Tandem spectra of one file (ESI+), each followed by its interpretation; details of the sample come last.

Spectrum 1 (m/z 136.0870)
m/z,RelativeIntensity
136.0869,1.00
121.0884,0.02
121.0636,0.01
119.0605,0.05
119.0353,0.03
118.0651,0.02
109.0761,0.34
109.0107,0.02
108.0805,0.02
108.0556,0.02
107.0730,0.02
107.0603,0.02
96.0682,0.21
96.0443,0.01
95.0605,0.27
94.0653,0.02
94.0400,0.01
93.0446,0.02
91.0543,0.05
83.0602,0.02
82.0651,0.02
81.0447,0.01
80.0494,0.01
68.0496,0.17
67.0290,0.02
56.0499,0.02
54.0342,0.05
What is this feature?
Ion formula C7H10N3+; adduct and structure open. RT 334 s.
Peak assignments: 54.0342: C3H4N+; 56.0499: C3H6N+; 67.0290: C3H3N2+; 68.0496: C4H6N+; 82.0651: C5H8N+; 83.0602: C4H7N2+; 93.0446: C5H5N2+; 94.0653: C6H8N+; 95.0605: C5H7N2+; 107.0603: C6H7N2+; 108.0556: C5H6N3+; 109.0761: C6H9N2+; 119.0605: C7H7N2+; 136.0869: precursor

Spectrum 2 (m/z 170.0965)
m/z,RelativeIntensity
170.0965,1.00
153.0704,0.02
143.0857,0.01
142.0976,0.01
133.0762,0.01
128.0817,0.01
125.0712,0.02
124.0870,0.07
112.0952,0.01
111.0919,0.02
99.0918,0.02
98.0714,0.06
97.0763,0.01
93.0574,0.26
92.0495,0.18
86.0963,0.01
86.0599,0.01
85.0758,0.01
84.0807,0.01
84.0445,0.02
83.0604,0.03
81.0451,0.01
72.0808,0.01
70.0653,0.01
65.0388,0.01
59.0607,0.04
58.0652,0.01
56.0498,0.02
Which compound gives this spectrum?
Ion formula C12H12N+; adduct and structure open. RT 334 s.
Peak assignments: 56.0498: C3H6N+; 65.0388: C5H5+; 70.0653: C4H8N+; 92.0495: C6H6N+; 93.0574: C6H7N+•; 153.0704: C12H9+; 170.0965: precursor

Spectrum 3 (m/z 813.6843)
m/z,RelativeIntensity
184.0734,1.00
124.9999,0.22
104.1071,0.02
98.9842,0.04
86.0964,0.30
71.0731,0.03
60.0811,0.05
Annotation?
Level 3: SM 42:2;O2 | C47H93N2O6P | [M+H]+. Only the total of carbons and double bonds is known. RT 334 s.
Peak assignments: 60.0811: C3H10N+; 86.0964: C5H12N+; 124.9999: C2H6O4P+; 184.0734: C5H15NO4P+

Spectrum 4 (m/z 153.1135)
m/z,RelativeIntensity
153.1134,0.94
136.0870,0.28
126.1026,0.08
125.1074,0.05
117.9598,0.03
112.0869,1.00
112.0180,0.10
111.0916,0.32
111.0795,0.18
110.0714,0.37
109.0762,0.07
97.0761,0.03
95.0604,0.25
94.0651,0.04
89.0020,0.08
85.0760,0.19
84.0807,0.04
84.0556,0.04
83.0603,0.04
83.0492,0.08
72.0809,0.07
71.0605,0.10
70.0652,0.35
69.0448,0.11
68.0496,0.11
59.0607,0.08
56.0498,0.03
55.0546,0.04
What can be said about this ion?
Ion formula C7H13N4+; adduct and structure open. RT 335 s.
Peak assignments: 55.0546: C4H7+; 59.0607: C2H7N2+; 68.0496: C4H6N+; 69.0448: C3H5N2+; 70.0652: C4H8N+; 71.0605: C3H7N2+; 72.0809: C4H10N+; 85.0760: C4H9N2+; 95.0604: C5H7N2+; 109.0762: C6H9N2+; 110.0714: C5H8N3+; 111.0916: C6H11N2+; 112.0869: C5H10N3+; 126.1026: C6H12N3+; 136.0870: C7H10N3+; 153.1134: precursor

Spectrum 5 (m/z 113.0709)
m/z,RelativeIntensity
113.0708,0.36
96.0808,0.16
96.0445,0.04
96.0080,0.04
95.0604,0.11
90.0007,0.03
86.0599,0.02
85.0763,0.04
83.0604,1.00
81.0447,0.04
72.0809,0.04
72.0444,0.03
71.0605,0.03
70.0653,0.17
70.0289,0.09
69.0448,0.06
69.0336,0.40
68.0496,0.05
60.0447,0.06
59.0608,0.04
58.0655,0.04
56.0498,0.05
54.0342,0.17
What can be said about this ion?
Ion formula C5H9N2O+; adduct and structure open. RT 336 s.
Peak assignments: 54.0342: C3H4N+; 56.0498: C3H6N+; 59.0608: C2H7N2+; 60.0447: C2H6NO+; 68.0496: C4H6N+; 69.0336: C4H5O+; 69.0448: C3H5N2+; 70.0289: C3H4NO+; 70.0653: C4H8N+; 83.0604: C4H7N2+; 85.0763: C4H9N2+; 95.0604: C5H7N2+; 96.0445: C5H6NO+; 113.0708: precursor

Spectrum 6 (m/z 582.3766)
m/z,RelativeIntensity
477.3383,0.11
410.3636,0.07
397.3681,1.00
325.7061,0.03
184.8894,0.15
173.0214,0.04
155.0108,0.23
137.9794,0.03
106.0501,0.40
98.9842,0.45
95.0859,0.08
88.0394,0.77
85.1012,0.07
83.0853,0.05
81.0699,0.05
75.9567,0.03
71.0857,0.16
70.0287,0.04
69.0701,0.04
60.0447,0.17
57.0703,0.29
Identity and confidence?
[M+H]+ of LPS 22:0, C28H56NO9P. RT 337 s.
Peak assignments: 57.0703: C4H9+; 60.0447: C2H6NO+; 69.0701: C5H9+; 71.0857: C5H11+; 81.0699: C6H9+; 83.0853: C6H11+; 85.1012: C6H13+; 88.0394: C3H6NO2+; 95.0859: C7H11+; 98.9842: H4O4P+; 106.0501: C3H8NO3+; 155.0108: C3H8O5P+; 173.0214: C3H10O6P+; 397.3681: C25H49O3+; 410.3636: C25H48NO3+

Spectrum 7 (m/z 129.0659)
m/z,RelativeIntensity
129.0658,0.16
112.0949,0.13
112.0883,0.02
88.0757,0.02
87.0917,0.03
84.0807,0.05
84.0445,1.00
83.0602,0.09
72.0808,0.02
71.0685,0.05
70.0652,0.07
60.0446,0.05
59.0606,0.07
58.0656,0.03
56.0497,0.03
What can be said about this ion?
Ion formula C5H9N2O2+; adduct and structure open. Class: Carboxylic acids and derivatives. RT 337 s.
Ranked candidates for C5H10N2O3 [M+H-H2O]+: 31% Glutamine, NC(=O)CCC(N)C(=O)O; 14% 2-acetamido-3-aminopropanoic acid, CC(=O)NC(CN)C(=O)O; 6% CC(=O)NCC(N)C(=O)O; 49% other
Peak assignments: 59.0606: C2H7N2+; 60.0446: C2H6NO+; 70.0652: C4H8N+; 83.0602: C4H7N2+; 84.0445: C4H6NO+; 129.0658: precursor

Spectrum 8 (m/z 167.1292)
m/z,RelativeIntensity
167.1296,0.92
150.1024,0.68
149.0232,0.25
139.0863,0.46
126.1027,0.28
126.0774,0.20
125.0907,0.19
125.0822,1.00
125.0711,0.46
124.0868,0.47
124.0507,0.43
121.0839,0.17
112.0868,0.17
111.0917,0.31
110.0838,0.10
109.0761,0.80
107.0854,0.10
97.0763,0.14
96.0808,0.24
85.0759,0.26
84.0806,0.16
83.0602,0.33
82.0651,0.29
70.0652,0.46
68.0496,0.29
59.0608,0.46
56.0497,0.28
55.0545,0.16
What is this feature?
Ion formula C8H15N4+; adduct and structure open. RT 339 s.
Peak assignments: 55.0545: C4H7+; 56.0497: C3H6N+; 59.0608: C2H7N2+; 68.0496: C4H6N+; 70.0652: C4H8N+; 82.0651: C5H8N+; 83.0602: C4H7N2+; 84.0806: C5H10N+; 85.0759: C4H9N2+; 96.0808: C6H10N+; 97.0763: C5H9N2+; 109.0761: C6H9N2+; 111.0917: C6H11N2+; 112.0868: C5H10N3+; 124.0868: C6H10N3+; 125.0822: C5H9N4+; 126.1027: C6H12N3+; 150.1024: C8H12N3+; 167.1296: precursor

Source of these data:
MS platform: Q Exactive
Run type: blank
Method: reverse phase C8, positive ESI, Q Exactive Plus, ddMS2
Title: Mice GIMap Large-Intestine Positive
Repository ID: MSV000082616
